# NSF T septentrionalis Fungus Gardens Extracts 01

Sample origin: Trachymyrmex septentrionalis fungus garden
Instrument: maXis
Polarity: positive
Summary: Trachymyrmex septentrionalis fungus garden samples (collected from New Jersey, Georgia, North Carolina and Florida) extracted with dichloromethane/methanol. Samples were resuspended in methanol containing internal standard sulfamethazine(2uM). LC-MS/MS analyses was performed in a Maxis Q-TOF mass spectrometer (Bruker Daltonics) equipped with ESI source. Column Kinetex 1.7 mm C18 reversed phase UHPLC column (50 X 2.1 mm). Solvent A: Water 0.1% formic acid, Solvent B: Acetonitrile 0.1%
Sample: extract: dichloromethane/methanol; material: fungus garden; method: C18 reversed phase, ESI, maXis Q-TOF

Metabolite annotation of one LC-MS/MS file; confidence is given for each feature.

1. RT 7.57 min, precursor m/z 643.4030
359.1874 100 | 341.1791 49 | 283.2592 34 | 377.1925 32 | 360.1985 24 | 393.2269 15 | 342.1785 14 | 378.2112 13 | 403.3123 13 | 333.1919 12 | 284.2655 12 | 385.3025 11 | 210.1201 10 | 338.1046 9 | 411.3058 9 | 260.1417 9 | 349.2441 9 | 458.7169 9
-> No annotation.

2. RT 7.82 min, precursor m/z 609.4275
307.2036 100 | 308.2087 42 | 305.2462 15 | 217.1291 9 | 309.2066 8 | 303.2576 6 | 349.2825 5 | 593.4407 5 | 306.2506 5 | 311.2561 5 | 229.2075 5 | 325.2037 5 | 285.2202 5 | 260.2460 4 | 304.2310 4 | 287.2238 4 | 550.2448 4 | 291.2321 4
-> Composition C40H58NaO3+; not identified further. This ion alone may not settle the call. Confidence 0.93.
Peak formulas, by exact mass: m/z 311.2561 C17H36NaO3+; m/z 307.2036 C20H28NaO+; m/z 291.2321 C19H31O2+; m/z 285.2202 C20H29O+

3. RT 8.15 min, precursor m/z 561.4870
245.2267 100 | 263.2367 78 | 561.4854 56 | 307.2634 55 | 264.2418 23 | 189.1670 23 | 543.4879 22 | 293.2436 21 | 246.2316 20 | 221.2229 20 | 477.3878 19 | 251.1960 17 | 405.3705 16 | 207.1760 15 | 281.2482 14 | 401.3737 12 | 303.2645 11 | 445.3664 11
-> Composition C36H65O4+; not identified further. Confidence 0.98.
Peak formulas, by exact mass: m/z 561.4854 C36H65O4+ precursor; m/z 445.3664 C29H49O3+; m/z 405.3705 C27H49O2+; m/z 307.2634 C20H35O2+; m/z 281.2482 C18H33O2+; m/z 263.2367 C18H31O+; m/z 245.2267 C18H29+

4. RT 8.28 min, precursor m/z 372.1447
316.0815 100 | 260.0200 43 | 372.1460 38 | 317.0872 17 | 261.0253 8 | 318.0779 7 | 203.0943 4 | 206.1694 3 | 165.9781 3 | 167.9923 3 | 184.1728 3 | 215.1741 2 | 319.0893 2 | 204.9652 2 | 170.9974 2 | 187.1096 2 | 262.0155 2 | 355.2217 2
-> Likely formula C21H25NOS2 ([M+H]+, ion C21H26NOS2+). Confidence 0.92.
Candidates for C21H25NOS2 [M+H]+, with the chance of each: CC(C)(C)c1cc(Sc2nc3ccccc3s2)cc(C(C)(C)C)c1O (in silico) (0.19); CC(C)(C)c1cc(Sc2nc3ccccc3s2)c(O)c(C(C)(C)C)c1 (in silico) (0.04); something else (0.77)
Peak formulas, by exact mass: m/z 372.1460 C21H26NOS2+ precursor; m/z 316.0815 C17H18NOS2+ loss of C4H8; m/z 260.0200 C13H10NOS2+

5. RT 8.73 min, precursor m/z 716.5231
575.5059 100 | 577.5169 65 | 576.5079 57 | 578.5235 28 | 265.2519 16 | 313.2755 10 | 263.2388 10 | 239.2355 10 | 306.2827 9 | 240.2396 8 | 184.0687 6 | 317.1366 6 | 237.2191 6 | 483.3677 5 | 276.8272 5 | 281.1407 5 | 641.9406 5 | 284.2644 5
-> Composition C39H75NO8P+; not identified further. Confidence 0.99.
Peak formulas, by exact mass: m/z 577.5169 C37H69O4+; m/z 576.5079 C37H68O4+•; m/z 313.2755 C22H35N+•; m/z 265.2519 C18H33O+

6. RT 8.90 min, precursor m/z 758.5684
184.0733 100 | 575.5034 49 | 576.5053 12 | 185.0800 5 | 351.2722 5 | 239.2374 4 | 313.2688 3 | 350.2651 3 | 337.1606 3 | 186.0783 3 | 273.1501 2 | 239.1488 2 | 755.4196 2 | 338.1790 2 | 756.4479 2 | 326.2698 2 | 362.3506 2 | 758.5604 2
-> [M+H]+ of PC 34:2, C42H80NO8P (rule-based lipid annotation). Only the total of carbons and double bonds is known.
Peak formulas, by exact mass: m/z 758.5604 C42H81NO8P+ precursor; m/z 575.5034 C37H67O4+; m/z 185.0800 C9H13O4+; m/z 184.0733 C5H15NO4P+

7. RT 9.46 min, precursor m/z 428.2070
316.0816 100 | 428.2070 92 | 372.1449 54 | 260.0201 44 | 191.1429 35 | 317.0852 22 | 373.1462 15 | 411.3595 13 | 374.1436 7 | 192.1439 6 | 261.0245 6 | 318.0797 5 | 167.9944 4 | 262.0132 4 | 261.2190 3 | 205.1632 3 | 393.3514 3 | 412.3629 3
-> Likely formula C25H33NOS2 ([M+H]+, ion C25H34NOS2+). Confidence 0.96.
Peak formulas, by exact mass: m/z 428.2070 C25H34NOS2+ precursor; m/z 372.1449 C21H26NOS2+ loss of C4H8; m/z 316.0816 C17H18NOS2+; m/z 260.0201 C13H10NOS2+; m/z 191.1429 C13H19O+; m/z 167.9944 C7H6NS2+

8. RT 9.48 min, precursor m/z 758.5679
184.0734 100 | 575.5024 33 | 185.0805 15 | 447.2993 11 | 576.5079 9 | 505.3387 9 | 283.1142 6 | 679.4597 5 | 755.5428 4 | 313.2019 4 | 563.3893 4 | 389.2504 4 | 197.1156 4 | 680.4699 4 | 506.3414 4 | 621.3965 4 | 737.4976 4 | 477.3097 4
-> phosphatidylcholine; PC 34:2; C42H80NO8P; [M+H]+.
Peak formulas, by exact mass: m/z 575.5024 C37H67O4+; m/z 313.2019 C17H29O5+; m/z 185.0805 C9H13O4+; m/z 184.0734 C5H15NO4P+

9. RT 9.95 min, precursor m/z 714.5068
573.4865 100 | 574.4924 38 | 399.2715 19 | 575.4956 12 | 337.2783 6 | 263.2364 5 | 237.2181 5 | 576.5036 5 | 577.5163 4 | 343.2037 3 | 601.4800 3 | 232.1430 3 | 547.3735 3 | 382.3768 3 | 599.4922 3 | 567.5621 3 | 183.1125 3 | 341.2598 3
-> [M+H]+ of PE 34:3, C39H72NO8P (rule-based lipid annotation).
Peak formulas, by exact mass: m/z 573.4865 C37H65O4+; m/z 263.2364 C18H31O+

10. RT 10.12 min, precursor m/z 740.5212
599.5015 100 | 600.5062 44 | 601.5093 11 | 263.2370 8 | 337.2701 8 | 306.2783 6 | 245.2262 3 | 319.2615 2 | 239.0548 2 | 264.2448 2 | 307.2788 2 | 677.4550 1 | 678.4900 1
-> [M+H]+ of PE 36:4, C41H74NO8P (rule-based lipid annotation). Sum composition; the individual chains are not resolved.
Peak formulas, by exact mass: m/z 599.5015 C39H67O4+; m/z 306.2783 C20H36NO+; m/z 263.2370 C18H31O+

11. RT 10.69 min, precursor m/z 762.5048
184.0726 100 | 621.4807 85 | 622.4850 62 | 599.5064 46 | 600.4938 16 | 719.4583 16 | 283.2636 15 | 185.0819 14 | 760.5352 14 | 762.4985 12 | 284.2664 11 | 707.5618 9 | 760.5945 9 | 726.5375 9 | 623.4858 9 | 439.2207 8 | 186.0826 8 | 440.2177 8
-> Composition C41H74NNaO8P+; not identified further. This ion alone may not settle the call. Confidence 0.98.
Peak formulas, by exact mass: m/z 762.4985 C41H74NNaO8P+ precursor; m/z 719.4583 C39H69NaO8P+ loss of C2H5N; m/z 600.4938 C36H67NNaO4+; m/z 439.2207 C21H37NaO6P+; m/z 283.2636 C18H35O2+

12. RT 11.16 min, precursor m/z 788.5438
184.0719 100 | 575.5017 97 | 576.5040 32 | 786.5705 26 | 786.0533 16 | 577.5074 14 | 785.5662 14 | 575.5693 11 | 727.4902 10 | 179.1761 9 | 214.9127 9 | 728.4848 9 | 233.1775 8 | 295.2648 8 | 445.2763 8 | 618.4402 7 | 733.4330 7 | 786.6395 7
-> Composition C42H79NO10P+; not identified further. Likely class: Glycerophospholipids. Confidence 0.98.
Peak formulas, by exact mass: m/z 728.4848 C39H71NO9P+ loss of C3H8O; m/z 727.4902 C40H72O9P+ loss of C2H7NO; m/z 575.5017 C37H67O4+; m/z 184.0719 C9H12O4+•

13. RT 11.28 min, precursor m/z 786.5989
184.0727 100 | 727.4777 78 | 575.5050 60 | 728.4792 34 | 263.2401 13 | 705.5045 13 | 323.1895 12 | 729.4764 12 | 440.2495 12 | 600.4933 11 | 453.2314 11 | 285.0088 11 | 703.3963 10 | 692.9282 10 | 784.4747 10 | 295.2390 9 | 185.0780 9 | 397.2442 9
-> Fragments are those of a phosphatidylcholine. Mass fits PC 36:2, C44H84NO8P, as [M+H]+. Only the total of carbons and double bonds is known.
Peak formulas, by exact mass: m/z 575.5050 C37H67O4+; m/z 295.2390 C15H36O3P+; m/z 184.0727 C5H15NO4P+

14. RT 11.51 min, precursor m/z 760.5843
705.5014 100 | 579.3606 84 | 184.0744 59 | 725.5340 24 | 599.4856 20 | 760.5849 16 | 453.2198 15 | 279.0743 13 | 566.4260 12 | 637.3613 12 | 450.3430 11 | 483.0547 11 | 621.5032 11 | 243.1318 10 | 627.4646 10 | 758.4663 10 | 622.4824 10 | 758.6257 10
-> phosphatidylcholine; PC 34:1; C42H82NO8P; [M+H]+.
Peak formulas, by exact mass: m/z 760.5849 C42H83NO8P+ precursor; m/z 627.4646 C35H66NO6P+•; m/z 622.4824 C33H69NO7P+

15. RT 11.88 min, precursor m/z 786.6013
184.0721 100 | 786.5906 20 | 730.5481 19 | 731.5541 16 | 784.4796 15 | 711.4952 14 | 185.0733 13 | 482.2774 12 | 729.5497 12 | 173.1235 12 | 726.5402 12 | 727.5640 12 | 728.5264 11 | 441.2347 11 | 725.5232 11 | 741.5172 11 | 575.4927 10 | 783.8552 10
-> Lipid: PC 36:2 (C44H84NO8P, [M+H]+). Only the total of carbons and double bonds is known.
Peak formulas, by exact mass: m/z 786.5906 C44H85NO8P+ precursor; m/z 727.5640 C42H80O7P+ loss of C2H5NO; m/z 726.5402 C41H77NO7P+ loss of C3H8O; m/z 184.0721 C9H12O4+•

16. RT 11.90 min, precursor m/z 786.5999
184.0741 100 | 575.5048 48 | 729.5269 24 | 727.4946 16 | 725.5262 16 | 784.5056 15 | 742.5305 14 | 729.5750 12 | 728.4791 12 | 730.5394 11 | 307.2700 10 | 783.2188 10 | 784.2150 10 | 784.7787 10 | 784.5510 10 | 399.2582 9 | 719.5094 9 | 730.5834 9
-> phosphatidylcholine; PC 36:2; C44H84NO8P; [M+H]+.
Peak formulas, by exact mass: m/z 730.5394 C40H77NO8P+ loss of C4H8; m/z 729.5750 C42H82O7P+ loss of C2H3NO; m/z 729.5269 C40H76NO8P+•; m/z 575.5048 C37H67O4+; m/z 184.0741 C5H15NO4P+

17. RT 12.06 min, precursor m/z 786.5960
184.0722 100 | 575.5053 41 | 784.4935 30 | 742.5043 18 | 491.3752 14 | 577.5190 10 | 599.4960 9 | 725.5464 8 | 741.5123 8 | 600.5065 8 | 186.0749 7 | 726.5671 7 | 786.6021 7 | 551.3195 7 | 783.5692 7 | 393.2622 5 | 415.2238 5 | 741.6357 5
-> Lipid: PC 36:2 (C44H84NO8P, [M+H]+). Only the total of carbons and double bonds is known.
Peak formulas, by exact mass: m/z 786.6021 C44H85NO8P+ precursor; m/z 725.5464 C42H78O7P+ loss of C2H7NO; m/z 577.5190 C37H69O4+; m/z 575.5053 C37H67O4+; m/z 415.2238 C21H36O6P+; m/z 393.2622 C23H37O5+; m/z 184.0722 C5H15NO4P+

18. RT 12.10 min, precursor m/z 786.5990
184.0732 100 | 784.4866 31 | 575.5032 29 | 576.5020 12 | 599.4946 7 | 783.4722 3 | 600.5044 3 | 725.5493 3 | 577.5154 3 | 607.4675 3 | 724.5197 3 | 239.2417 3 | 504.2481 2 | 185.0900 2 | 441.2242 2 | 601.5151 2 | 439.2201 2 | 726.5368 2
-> PC 36:2, C44H84NO8P, [M+H]+; phosphatidylcholine by its class-specific fragments.
Peak formulas, by exact mass: m/z 575.5032 C37H67O4+; m/z 184.0732 C5H15NO4P+

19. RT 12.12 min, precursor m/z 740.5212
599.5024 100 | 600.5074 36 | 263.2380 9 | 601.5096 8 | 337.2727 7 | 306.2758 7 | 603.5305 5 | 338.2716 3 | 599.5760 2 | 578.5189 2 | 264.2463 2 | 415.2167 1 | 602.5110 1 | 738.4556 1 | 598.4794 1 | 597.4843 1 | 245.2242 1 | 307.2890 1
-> [M+H]+ of PE 36:4, C41H74NO8P (rule-based lipid annotation).
Peak formulas, by exact mass: m/z 599.5024 C39H67O4+; m/z 337.2727 C21H37O3+; m/z 263.2380 C18H31O+

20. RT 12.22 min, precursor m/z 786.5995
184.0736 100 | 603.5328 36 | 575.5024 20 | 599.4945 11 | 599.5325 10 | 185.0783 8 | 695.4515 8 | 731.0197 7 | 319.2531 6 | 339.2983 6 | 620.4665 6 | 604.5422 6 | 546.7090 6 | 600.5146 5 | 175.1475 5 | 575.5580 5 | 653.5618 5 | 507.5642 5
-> PC 36:2, C44H84NO8P, [M+H]+; phosphatidylcholine by its class-specific fragments. Sum composition; the individual chains are not resolved.
Peak formulas, by exact mass: m/z 653.5618 C40H78O4P+; m/z 620.4665 C33H67NO7P+; m/z 603.5328 C39H71O4+; m/z 575.5024 C37H67O4+; m/z 184.0736 C5H15NO4P+; m/z 175.1475 C13H19+
